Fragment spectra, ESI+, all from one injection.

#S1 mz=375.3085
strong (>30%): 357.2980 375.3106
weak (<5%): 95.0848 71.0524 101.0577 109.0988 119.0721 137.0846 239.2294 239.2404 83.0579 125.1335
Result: C21H43O5+; most likely C21H42O5 as [M+H]+. No structure assigned. Confidence 0.98. It comes off at 2.4 min.
Peak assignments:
375.3106: C21H43O5+ (precursor)
357.2980: C21H41O4+
Structure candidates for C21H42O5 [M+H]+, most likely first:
[3-hydroxy-2,2-bis(hydroxymethyl)propyl] hexadecanoate, CCCCCCCCCCCCCCCC(=O)OCC(CO)(CO)CO: 0.20
not listed: 0.80

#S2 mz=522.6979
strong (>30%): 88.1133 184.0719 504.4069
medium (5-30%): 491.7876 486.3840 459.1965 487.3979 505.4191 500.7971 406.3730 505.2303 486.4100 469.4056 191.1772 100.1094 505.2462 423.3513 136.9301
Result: Unknown. It comes off at 2.4 min.

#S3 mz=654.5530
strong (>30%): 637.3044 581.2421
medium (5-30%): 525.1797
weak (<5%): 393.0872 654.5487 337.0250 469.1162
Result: No annotation. It comes off at 2.8 min.

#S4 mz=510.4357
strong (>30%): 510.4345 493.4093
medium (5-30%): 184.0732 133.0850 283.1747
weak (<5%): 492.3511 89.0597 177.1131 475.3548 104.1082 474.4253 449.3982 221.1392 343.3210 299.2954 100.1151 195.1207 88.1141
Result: C27H60NO7+; most likely C27H56O7 as [M+NH4]+. No structure assigned. Likely class: Organooxygen compounds. Confidence 0.97. It comes off at 3.0 min.
Peak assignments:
510.4345: C27H60NO7+ (precursor)
493.4093: C27H57O7+
283.1747: C12H27O7+
Structure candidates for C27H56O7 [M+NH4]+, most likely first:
CCCCCCCCCCCCCCCOCCOCCOCCOCCOCCOCCO: 0.51
not listed: 0.49

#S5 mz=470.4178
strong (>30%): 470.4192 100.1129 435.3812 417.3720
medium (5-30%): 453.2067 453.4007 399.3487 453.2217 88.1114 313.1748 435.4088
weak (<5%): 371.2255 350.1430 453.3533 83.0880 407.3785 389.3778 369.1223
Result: Ion formula C28H56NO4+; adduct and structure open. Confidence 0.98. It comes off at 3.4 min.
Peak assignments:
470.4192: C28H56NO4+ (precursor)
435.3812: C28H51O3+
417.3720: C28H49O2+
389.3778: C27H49O+

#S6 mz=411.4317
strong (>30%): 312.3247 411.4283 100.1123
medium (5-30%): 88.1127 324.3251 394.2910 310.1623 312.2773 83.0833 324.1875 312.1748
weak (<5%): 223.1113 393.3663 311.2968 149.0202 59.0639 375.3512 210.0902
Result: Ion formula C26H55N2O+; adduct and structure open. Confidence 0.94. It comes off at 4.4 min.
Peak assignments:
411.4283: C26H55N2O+ (precursor)
324.3251: C21H42NO+
312.3247: C20H42NO+
100.1123: C6H14N+
88.1127: C5H14N+

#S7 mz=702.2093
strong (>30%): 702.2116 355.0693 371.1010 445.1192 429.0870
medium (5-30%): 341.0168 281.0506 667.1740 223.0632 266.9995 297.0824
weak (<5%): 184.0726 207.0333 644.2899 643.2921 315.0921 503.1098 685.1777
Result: No annotation. It comes off at 4.8 min.

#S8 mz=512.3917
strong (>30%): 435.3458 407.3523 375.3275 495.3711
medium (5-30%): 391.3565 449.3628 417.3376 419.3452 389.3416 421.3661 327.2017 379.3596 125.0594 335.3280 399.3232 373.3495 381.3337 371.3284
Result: C29H54NO6+; most likely C29H50O6 as [M+NH4]+. No structure assigned. Confidence 0.93. It comes off at 4.8 min.
Peak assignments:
449.3628: C28H49O4+
435.3458: C27H47O4+
421.3661: C27H49O3+
417.3376: C27H45O3+
407.3523: C26H47O3+
399.3232: C27H43O2+
391.3565: C26H47O2+
389.3416: C26H45O2+
381.3337: C24H45O3+
375.3275: C25H43O2+
371.3284: C26H43O+
327.2017: C17H29NO5+•
125.0594: C7H9O2+

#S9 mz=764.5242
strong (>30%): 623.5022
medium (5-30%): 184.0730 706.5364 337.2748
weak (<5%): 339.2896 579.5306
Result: Ion formula C43H75NO8P+; adduct and structure open. Likely class: Glycerophospholipids. Confidence 0.99. It comes off at 6.0 min.
Peak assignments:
623.5022: C41H67O4+
337.2748: C21H37O3+
184.0730: C5H15NO4P+

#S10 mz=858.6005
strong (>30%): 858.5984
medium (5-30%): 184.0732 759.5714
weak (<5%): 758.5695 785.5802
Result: C50H85NO8P+; most likely C50H84NO8P as [M+H]+. No structure assigned. Likely class: Glycerophospholipids. Confidence 0.90. It comes off at 6.3 min.
Peak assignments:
858.5984: C50H85NO8P+ (precursor)
785.5802: C48H82O6P+
184.0732: C5H15NO4P+

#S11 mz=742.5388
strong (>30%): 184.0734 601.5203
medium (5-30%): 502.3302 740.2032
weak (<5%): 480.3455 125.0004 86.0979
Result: Ion formula C41H77NO8P+; adduct and structure open. Likely class: Glycerophospholipids. Confidence 0.98. It comes off at 6.5 min.
Peak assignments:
601.5203: C39H69O4+
502.3302: C26H49NO6P+
480.3455: C24H51NO6P+
184.0734: C5H15NO4P+
125.0004: C2H6O4P+

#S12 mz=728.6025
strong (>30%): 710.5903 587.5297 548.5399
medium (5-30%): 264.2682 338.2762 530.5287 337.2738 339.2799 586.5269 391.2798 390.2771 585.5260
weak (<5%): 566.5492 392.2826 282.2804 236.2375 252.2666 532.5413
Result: C42H82NO8+; most likely C42H81NO8 as [M+H]+. No structure assigned. Likely class: Sphingolipids. Confidence 0.95. It comes off at 6.7 min.
Peak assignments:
710.5903: C42H80NO7+
585.5260: C39H69O3+
566.5492: C36H72NO3+
548.5399: C36H70NO2+
530.5287: C36H68NO+
390.2771: C27H36NO+
337.2738: C21H37O3+
264.2682: C18H34N+

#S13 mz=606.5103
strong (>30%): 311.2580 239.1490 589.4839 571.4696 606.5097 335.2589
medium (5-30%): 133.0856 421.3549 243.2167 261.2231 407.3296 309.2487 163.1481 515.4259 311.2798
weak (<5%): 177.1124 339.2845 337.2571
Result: Ion formula C37H68NO5+; adduct and structure open. Likely class: Glycerolipids. Confidence 1.00. It comes off at 6.8 min.
Peak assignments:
606.5097: C37H68NO5+ (precursor)
589.4839: C37H65O5+
571.4696: C37H63O4+
421.3549: C26H47NO3+•
335.2589: C21H35O3+
311.2580: C19H35O3+
163.1481: C12H19+

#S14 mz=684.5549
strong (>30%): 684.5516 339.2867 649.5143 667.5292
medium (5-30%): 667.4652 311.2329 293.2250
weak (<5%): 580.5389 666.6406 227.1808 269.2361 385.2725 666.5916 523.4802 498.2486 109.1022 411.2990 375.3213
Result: DG 40:7, C43H70O5, [M+NH4]+; diacylglycerol by its class-specific fragments. It comes off at 7.5 min.
Peak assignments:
684.5516: C43H74NO5+ (precursor)
667.5292: C43H71O5+
649.5143: C43H69O4+
385.2725: C25H37O3+
339.2867: C21H39O3+
293.2250: C22H29+

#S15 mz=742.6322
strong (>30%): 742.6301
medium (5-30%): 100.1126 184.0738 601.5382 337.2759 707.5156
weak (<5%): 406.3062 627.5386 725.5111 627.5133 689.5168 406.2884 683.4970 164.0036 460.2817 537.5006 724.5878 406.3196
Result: Unassigned. It comes off at 7.6 min.

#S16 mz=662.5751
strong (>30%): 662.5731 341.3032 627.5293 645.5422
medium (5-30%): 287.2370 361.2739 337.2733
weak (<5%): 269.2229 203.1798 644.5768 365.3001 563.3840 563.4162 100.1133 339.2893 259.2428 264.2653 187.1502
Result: Tentative composition C41H76NO5+. It comes off at 8.1 min.
Peak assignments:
662.5731: C41H76NO5+ (precursor)
645.5422: C41H73O5+
361.2739: C23H37O3+
341.3032: C21H41O3+
339.2893: C21H39O3+
337.2733: C21H37O3+
287.2370: C20H31O+
259.2428: C19H31+
203.1798: C15H23+

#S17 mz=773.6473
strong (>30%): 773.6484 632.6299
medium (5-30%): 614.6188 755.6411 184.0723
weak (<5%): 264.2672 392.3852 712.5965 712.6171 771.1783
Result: Ion formula C44H90N2O6P+; adduct and structure open. Likely class: Organic phosphoric acids and derivatives. Confidence 1.00. It comes off at 8.2 min.
Peak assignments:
773.6484: C44H90N2O6P+ (precursor)
755.6411: C44H88N2O5P+
632.6299: C42H82NO2+
614.6188: C42H80NO+
264.2672: C18H34N+
184.0723: C5H15NO4P+

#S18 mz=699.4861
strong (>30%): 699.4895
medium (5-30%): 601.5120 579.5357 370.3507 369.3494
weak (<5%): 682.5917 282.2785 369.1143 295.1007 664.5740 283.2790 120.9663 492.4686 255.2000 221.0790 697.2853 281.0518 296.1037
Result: Not annotated. It comes off at 8.6 min.

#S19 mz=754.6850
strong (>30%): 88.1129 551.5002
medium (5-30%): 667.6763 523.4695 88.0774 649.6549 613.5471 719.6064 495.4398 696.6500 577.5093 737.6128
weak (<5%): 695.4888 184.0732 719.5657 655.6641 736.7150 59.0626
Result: Ion formula C46H92NO6+; adduct and structure open. Confidence 0.90. It comes off at 9.1 min.
Peak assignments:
696.6500: C43H86NO5+
551.5002: C35H67O4+
523.4695: C33H63O4+
495.4398: C31H59O4+

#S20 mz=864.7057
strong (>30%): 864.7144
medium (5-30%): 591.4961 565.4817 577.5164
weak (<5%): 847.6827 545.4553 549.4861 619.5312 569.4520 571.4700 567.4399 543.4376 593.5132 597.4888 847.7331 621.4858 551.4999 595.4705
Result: The ion is best explained as C55H94NO6+. It comes off at 9.4 min.
Peak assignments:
864.7144: C55H94NO6+ (precursor)
847.6827: C55H91O6+
621.4858: C41H65O4+
597.4888: C39H65O4+
595.4705: C39H63O4+
593.5132: C37H69O5+
591.4961: C37H67O5+
577.5164: C37H69O4+
571.4700: C37H63O4+
569.4520: C37H61O4+
567.4399: C37H59O4+
565.4817: C35H65O5+
551.4999: C35H67O4+
549.4861: C35H65O4+
545.4553: C35H61O4+
543.4376: C35H59O4+

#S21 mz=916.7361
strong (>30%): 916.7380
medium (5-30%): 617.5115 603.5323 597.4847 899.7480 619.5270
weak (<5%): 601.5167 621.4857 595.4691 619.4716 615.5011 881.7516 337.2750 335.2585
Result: Tentative composition C59H98NO6+. It comes off at 9.5 min.
Peak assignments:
916.7380: C59H98NO6+ (precursor)
621.4857: C41H65O4+
619.5270: C39H71O5+
619.4716: C41H63O4+
617.5115: C39H69O5+
603.5323: C39H71O4+
601.5167: C39H69O4+
597.4847: C39H65O4+
595.4691: C39H63O4+

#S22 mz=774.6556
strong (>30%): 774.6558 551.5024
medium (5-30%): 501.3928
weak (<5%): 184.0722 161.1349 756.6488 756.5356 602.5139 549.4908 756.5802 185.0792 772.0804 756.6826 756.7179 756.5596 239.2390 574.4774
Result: C48H88NO6+; most likely C48H84O6 as [M+NH4]+. No structure assigned. Likely class: Glycerolipids. Confidence 0.94. It comes off at 9.6 min.
Peak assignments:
774.6558: C48H88NO6+ (precursor)
756.6488: C48H86NO5+
551.5024: C35H67O4+
501.3928: C32H53O4+
184.0722: C9H12O4+•
Structure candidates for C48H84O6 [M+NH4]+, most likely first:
CCCCCCCCCCCCCCCC(=O)OCC(COC(=O)CCCCCCCCCCCCCCC)OC(=O)C(C)c1ccc(CC(C)C)cc1: 0.30
CCCCCCCCCCCCCCCC(=O)OCC(COC(=O)C(C)c1ccc(CC(C)C)cc1)OC(=O)CCCCCCCCCCCCCCC (in silico): 0.05
not listed: 0.65

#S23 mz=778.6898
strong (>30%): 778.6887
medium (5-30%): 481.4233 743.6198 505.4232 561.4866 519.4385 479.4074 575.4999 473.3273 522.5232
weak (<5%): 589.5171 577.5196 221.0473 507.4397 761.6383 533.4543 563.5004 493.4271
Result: Ion formula C48H92NO6+; adduct and structure open. Likely class: Glycerolipids. Confidence 1.00. It comes off at 9.7 min.
Peak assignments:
778.6887: C48H92NO6+ (precursor)
589.5171: C38H69O4+
577.5196: C37H69O4+
575.4999: C37H67O4+
563.5004: C36H67O4+
561.4866: C36H65O4+
533.4543: C34H61O4+
522.5232: C34H68NO2+
519.4385: C33H59O4+
507.4397: C32H59O4+
505.4232: C32H57O4+
493.4271: C31H57O4+
481.4233: C30H57O4+
479.4074: C30H55O4+

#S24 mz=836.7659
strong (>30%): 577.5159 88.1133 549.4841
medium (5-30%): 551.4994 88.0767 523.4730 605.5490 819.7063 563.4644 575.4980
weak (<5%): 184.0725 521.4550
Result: Ion formula C52H102NO6+; adduct and structure open. Likely class: Glycerolipids. Confidence 0.99. It comes off at 9.8 min.
Peak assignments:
605.5490: C39H73O4+
577.5159: C37H69O4+
551.4994: C35H67O4+
549.4841: C35H65O4+
523.4730: C33H63O4+

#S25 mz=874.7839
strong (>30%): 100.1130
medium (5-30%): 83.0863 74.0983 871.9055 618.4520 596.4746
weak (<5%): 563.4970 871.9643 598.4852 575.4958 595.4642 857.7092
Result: Ion formula C55H104NO6+; adduct and structure open. Likely class: Glycerolipids. Confidence 0.98. It comes off at 9.8 min.
Peak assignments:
83.0863: C6H11+

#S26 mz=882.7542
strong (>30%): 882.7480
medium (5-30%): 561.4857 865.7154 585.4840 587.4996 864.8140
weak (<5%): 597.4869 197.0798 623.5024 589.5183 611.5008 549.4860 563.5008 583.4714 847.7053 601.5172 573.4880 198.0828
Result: Ion formula C56H100NO6+; adduct and structure open. Likely class: Glycerolipids. Confidence 0.99. It comes off at 10.0 min.
Peak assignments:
882.7480: C56H100NO6+ (precursor)
623.5024: C41H67O4+
611.5008: C40H67O4+
601.5172: C39H69O4+
597.4869: C39H65O4+
589.5183: C38H69O4+
587.4996: C38H67O4+
585.4840: C38H65O4+
583.4714: C38H63O4+
573.4880: C37H65O4+
563.5008: C36H67O4+
561.4857: C36H65O4+
549.4860: C35H65O4+
197.0798: C10H13O4+

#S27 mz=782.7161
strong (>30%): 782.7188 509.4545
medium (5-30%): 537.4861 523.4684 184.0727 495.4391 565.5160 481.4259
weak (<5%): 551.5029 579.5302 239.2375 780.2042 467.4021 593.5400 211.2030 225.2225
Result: TG 45:0, C48H92O6, [M+NH4]+ (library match). Only the total of carbons and double bonds is known. Class: triacylglycerol. It comes off at 10.1 min.
Peak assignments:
782.7188: C48H96NO6+ (precursor)
551.5029: C35H67O4+
523.4684: C33H63O4+
509.4545: C32H61O4+
495.4391: C31H59O4+
184.0727: C9H12O4+•

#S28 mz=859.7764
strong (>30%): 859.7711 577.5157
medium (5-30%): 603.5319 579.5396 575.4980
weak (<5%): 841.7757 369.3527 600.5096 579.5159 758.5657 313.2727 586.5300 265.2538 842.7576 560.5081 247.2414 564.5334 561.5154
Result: C55H103O6+; most likely C55H102O6 as [M+H]+. No structure assigned. Likely class: Glycerolipids. Confidence 0.97. It comes off at 10.6 min.
Peak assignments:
859.7711: C55H103O6+ (precursor)
603.5319: C39H71O4+
577.5157: C37H69O4+
369.3527: C27H45+

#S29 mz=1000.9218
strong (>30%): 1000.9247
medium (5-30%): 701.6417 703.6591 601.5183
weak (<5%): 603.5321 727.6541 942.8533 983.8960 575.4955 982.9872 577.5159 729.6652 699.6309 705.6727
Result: Level 3: TG 61:3 | C64H118O6 | [M+NH4]+. Sum composition; the individual chains are not resolved. It comes off at 11.4 min.
Peak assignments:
1000.9247: C64H122NO6+ (precursor)
983.8960: C64H119O6+
942.8533: C61H114O6+•
727.6541: C48H87O4+
703.6591: C46H87O4+
701.6417: C46H85O4+
699.6309: C46H83O4+
603.5321: C39H71O4+
601.5183: C39H69O4+
577.5159: C37H69O4+

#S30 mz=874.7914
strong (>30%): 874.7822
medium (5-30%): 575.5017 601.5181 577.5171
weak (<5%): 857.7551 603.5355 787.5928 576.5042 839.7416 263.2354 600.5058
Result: C55H104NO6+; most likely C55H100O6 as [M+NH4]+. No structure assigned. Likely class: Glycerolipids. Confidence 1.00. It comes off at 12.1 min.
Peak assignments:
874.7822: C55H104NO6+ (precursor)
857.7551: C55H101O6+
603.5355: C39H71O4+
601.5181: C39H69O4+
577.5171: C37H69O4+
575.5017: C37H67O4+

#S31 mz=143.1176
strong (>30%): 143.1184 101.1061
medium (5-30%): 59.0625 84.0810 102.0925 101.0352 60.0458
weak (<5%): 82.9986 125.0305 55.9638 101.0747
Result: Ion formula C7H15N2O+; adduct and structure open. Confidence 0.97. It comes off at 18.2 min.
Peak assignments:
143.1184: C7H15N2O+ (precursor)
101.1061: C5H13N2+
84.0810: C5H10N+

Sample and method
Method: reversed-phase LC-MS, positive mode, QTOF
Run type: pooled QC
Title: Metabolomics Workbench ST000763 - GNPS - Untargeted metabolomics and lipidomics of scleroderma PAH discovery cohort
